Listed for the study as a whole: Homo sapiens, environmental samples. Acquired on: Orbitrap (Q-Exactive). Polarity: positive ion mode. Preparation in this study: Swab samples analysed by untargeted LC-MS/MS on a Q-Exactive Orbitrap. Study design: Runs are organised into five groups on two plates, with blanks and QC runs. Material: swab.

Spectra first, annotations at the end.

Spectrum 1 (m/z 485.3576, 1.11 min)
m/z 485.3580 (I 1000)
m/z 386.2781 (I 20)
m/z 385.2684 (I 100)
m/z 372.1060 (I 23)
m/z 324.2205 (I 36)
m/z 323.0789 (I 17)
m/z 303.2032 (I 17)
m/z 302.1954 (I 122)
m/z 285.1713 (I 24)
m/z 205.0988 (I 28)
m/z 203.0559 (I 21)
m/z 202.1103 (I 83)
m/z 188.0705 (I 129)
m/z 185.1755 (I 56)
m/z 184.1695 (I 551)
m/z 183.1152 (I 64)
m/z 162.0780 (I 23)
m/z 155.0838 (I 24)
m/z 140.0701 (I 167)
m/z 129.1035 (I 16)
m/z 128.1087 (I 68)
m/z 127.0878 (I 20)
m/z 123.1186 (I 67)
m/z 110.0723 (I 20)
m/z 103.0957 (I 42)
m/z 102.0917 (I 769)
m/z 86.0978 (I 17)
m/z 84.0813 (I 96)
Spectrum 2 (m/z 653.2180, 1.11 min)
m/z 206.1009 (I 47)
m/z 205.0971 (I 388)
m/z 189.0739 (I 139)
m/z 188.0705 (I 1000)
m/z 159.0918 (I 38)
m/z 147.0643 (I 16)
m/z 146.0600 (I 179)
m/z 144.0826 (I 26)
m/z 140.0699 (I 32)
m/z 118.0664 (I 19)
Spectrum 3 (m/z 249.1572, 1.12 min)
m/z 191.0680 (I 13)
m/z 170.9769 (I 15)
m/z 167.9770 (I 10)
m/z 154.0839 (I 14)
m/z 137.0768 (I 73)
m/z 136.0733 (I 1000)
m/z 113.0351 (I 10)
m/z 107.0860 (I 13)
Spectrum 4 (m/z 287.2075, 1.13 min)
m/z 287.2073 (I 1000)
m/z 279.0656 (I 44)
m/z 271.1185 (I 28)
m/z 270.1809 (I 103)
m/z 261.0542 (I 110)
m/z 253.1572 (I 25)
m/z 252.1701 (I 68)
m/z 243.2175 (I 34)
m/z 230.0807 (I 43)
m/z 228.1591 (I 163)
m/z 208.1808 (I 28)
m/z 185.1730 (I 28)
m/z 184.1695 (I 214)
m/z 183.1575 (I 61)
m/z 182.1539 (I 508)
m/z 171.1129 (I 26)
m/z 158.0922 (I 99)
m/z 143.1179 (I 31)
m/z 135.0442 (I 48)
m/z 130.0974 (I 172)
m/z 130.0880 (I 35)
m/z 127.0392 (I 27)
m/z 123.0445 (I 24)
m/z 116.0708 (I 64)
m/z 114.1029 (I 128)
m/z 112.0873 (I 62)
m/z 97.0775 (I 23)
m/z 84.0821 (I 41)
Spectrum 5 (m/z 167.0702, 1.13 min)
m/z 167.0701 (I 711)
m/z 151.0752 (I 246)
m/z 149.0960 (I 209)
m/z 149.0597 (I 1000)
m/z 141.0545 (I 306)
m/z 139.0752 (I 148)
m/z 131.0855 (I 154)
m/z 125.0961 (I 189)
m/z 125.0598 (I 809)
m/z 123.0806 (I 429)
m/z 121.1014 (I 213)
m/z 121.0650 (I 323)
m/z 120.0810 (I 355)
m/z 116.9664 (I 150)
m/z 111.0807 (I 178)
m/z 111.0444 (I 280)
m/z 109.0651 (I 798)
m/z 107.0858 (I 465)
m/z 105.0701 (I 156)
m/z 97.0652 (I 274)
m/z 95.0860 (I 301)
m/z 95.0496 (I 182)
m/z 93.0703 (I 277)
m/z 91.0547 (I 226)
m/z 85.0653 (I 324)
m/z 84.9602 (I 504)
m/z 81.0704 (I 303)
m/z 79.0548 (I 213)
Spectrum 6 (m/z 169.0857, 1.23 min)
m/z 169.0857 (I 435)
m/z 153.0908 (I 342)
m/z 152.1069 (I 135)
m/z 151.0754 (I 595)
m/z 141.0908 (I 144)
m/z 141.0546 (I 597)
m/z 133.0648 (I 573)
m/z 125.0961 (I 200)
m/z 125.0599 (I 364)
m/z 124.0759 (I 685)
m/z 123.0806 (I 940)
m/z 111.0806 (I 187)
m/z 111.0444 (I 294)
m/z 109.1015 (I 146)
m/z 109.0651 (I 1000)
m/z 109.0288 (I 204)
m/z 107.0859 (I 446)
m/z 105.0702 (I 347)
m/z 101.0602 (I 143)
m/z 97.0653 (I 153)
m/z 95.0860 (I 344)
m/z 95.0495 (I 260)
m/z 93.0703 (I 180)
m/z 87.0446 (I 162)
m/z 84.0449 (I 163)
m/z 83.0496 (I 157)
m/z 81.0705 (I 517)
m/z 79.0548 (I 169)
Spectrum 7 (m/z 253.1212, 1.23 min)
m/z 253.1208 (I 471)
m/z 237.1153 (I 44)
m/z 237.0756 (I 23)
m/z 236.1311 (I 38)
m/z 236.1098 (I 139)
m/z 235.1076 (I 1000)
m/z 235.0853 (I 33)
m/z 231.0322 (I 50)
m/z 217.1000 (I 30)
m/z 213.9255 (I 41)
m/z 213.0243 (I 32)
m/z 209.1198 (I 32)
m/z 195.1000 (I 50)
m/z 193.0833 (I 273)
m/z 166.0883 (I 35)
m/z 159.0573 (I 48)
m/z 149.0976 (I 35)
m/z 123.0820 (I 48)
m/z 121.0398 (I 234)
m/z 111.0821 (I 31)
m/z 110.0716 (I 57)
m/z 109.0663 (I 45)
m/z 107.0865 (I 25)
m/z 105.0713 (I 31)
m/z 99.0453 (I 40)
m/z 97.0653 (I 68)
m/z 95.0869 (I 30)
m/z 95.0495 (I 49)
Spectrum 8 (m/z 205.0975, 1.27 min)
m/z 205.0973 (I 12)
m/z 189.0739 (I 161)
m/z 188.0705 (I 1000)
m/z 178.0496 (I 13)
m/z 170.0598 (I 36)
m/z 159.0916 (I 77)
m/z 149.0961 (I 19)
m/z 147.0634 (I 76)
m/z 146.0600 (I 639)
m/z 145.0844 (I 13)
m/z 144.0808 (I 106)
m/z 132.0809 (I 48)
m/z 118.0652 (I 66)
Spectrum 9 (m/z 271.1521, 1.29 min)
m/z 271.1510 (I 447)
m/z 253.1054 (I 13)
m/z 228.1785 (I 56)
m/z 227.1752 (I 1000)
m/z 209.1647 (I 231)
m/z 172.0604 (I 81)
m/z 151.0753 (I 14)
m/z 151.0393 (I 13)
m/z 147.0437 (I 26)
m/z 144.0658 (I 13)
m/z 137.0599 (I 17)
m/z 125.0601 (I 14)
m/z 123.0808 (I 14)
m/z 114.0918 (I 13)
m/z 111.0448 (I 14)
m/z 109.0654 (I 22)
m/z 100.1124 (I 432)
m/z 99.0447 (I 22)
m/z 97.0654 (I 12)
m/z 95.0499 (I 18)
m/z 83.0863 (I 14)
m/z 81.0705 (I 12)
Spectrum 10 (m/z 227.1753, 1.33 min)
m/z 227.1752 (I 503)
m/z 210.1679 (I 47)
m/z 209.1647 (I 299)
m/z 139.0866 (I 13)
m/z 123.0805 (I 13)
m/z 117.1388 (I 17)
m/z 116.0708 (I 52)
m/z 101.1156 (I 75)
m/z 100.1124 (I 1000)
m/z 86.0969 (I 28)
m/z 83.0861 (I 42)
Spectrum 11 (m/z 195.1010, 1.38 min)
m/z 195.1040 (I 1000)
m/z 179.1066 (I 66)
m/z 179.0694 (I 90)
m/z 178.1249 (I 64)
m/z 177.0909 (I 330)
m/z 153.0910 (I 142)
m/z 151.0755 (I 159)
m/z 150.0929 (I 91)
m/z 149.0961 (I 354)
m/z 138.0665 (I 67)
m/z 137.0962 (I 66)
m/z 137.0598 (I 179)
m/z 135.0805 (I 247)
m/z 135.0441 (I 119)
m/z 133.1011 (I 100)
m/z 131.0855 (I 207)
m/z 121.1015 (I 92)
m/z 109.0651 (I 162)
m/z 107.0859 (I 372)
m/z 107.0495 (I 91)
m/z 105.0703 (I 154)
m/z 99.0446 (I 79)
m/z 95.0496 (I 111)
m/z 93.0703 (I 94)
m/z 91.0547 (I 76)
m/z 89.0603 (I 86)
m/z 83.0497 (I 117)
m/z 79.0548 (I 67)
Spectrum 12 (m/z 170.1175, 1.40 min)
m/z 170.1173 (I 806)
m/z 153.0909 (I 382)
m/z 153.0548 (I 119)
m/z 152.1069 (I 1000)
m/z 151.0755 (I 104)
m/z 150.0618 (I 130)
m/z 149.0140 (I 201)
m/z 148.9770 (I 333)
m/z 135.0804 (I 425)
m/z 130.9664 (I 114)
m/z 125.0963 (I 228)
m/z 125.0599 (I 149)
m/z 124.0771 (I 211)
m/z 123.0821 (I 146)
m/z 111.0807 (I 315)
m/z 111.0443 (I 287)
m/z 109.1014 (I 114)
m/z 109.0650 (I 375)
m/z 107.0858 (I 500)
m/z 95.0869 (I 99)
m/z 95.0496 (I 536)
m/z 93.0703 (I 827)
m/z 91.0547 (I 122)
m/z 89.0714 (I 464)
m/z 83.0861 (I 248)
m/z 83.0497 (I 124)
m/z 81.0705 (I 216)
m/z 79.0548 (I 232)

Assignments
1 (485.3576): C26H49N2O6+; most likely C26H48N2O6 as [M+H]+. No structure assigned.
Structure candidates for C26H48N2O6 [M+H]+, most likely first: 49% CC1(C)CC(OC(=O)CCC(=O)OC2CC(C)(C)N(CCO)C(C)(C)C2)CC(C)(C)N1CCO | 5% CCON1C(C)(C)CC(OC(=O)CCC(=O)OC2CC(C)(C)N(OCC)C(C)(C)C2)CC1(C)C | 46% none of these
Peaks: 485.3580 C26H49N2O6+ (precursor) | 385.2684 C20H37N2O5+ loss of C6H12O | 302.1954 C15H28NO5+ loss of C11H21NO | 202.1103 C12H14N2O+• | 188.0705 C11H10NO2+ | 184.1695 C11H22NO+ | 140.0701 C7H10NO2+ | 102.0917 C5H12NO+ | 84.0813 C5H10N+
2 (653.2180): Unassigned.
3 (249.1572): The ion is C12H22N2NaO2+. Confidence 0.99.
Peaks: 136.0733 C6H11NNaO+ loss of C6H11NO
4 (287.2075): Formula C13H26N4O3 ([M+H]+), rings plus double bonds: 3. No structure assigned.
Peaks: 287.2073 C13H27N4O3+ (precursor) | 270.1809 C13H24N3O3+ loss of NH3 | 252.1701 C13H22N3O2+ loss of H2O + NH3 | 243.2175 C12H27N4O+ loss of CO2 | 228.1591 C12H22NO3+ loss of CH5N3 | 208.1808 C12H22N3+ loss of CH5NO3 | 184.1695 C11H22NO+ loss of C2H5N3O2 | 182.1539 C11H20NO+ loss of C2H7N3O2 | 171.1129 C8H15N2O2+ loss of C5H12N2O | 158.0922 C6H12N3O2+ loss of C7H15NO | 143.1179 C7H15N2O+ loss of C6H12N2O2 | 135.0442 C8H7O2+ loss of C5H20N4O | 130.0974 C5H12N3O+ loss of C8H15NO2 | 127.0392 C6H7O3+ loss of C7H20N4 | 123.0445 C7H7O2+ loss of C6H20N4O | 116.0708 C5H10NO2+ loss of C8H17N3O | 114.1029 C5H12N3+ loss of C8H15NO3 | 112.0873 C5H10N3+ loss of C8H17NO3
5 (167.0702): The ion is best explained as C9H11O3+.
Peaks: 167.0701 C9H11O3+ (precursor) | 149.0597 C9H9O2+ loss of H2O | 141.0545 C7H9O3+ loss of C2H2 | 139.0752 C8H11O2+ loss of CO | 125.0598 C7H9O2+ loss of C2H2O | 121.0650 C8H9O+ loss of CH2O2 | 111.0807 C7H11O+ loss of C2O2 | 111.0444 C6H7O2+ loss of C3H4O | 109.0651 C7H9O+ loss of C2H2O2 | 105.0701 C8H9+ loss of CH2O3 | 97.0652 C6H9O+ loss of C3H2O2 | 95.0860 C7H11+ loss of C2O3 | 95.0496 C6H7O+ loss of C3H4O2 | 93.0703 C7H9+ loss of C2H2O3 | 91.0547 C7H7+ loss of C2H4O3 | 85.0653 C5H9O+ loss of C4H2O2 | 81.0704 C6H9+ loss of C3H2O3 | 79.0548 C6H7+ loss of C3H4O3
6 (169.0857): The ion is C9H13O3+. Confidence 1.00.
Peaks: 169.0857 C9H13O3+ (precursor) | 151.0754 C9H11O2+ loss of H2O | 141.0908 C8H13O2+ loss of CO | 141.0546 C7H9O3+ loss of C2H4 | 133.0648 C9H9O+ loss of 2 H2O | 125.0599 C7H9O2+ loss of C2H4O | 111.0806 C7H11O+ loss of C2H2O2 | 111.0444 C6H7O2+ loss of C3H6O | 109.0651 C7H9O+ loss of C2H4O2 | 109.0288 C6H5O2+ loss of C3H8O | 107.0859 C8H11+ loss of CH2O3 | 105.0702 C8H9+ loss of CH2O2 + H2O | 101.0602 C5H9O2+ loss of C4H4O | 97.0653 C6H9O+ loss of C3H4O2 | 95.0860 C7H11+ loss of C2H2O3 | 95.0495 C6H7O+ loss of C3H6O2 | 93.0703 C7H9+ loss of C2H4O3 | 87.0446 C4H7O2+ loss of C5H6O | 83.0496 C5H7O+ loss of C4H6O2 | 81.0705 C6H9+ loss of C3H4O3 | 79.0548 C6H7+ loss of C3H6O3
7 (253.1212): No confident match or formula.
8 (205.0975): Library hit: Tryptophan; C11H12N2O2; [M+H]+; NC(Cc1c[nH]c2ccccc12)C(=O)O. Ambiguous: O=C(O)CNCc1c[nH]c2ccccc12 fits too.
Peaks: 205.0973 C11H13N2O2+ (precursor) | 188.0705 C11H10NO2+ loss of NH3 | 170.0598 C11H8NO+ loss of H2O + NH3 | 159.0916 C10H11N2+ loss of CH2O2 | 146.0600 C9H8NO+ loss of C2H5NO | 144.0808 C10H10N+ loss of CH3NO2 | 132.0809 C9H10N+ loss of C2H3NO2 | 118.0652 C8H8N+ loss of C3H5NO2
9 (271.1521): Unknown.
10 (227.1753): The ion is C12H23N2O2+. Confidence 0.98.
Peaks: 227.1752 C12H23N2O2+ (precursor) | 209.1647 C12H21N2O+ loss of H2O | 116.0708 C5H10NO2+ loss of C7H13N | 100.1124 C6H14N+ loss of C6H9NO2 | 83.0861 C6H11+ loss of C6H12N2O2
11 (195.1010): No confident match or formula.
12 (170.1175): The ion is C9H16NO2+. Confidence 1.00.
Peaks: 170.1173 C9H16NO2+ (precursor) | 153.0909 C9H13O2+ loss of NH3 | 152.1069 C9H14NO+ loss of H2O | 135.0804 C9H11O+ loss of H2O + NH3 | 125.0599 C7H9O2+ loss of C2H7N | 111.0807 C7H11O+ loss of C2H5NO | 111.0443 C6H7O2+ loss of C3H9N | 109.1014 C8H13+ loss of CH3NO2 | 109.0650 C7H9O+ loss of C2H7NO | 107.0858 C8H11+ loss of CH5NO2 | 95.0496 C6H7O+ loss of C3H9NO | 93.0703 C7H9+ loss of C2H7NO2 | 91.0547 C7H7+ loss of C2H9NO2 | 83.0861 C6H11+ loss of C3H5NO2 | 83.0497 C5H7O+ loss of C4H9NO | 81.0705 C6H9+ loss of C3H7NO2 | 79.0548 C6H7+ loss of C3H9NO2
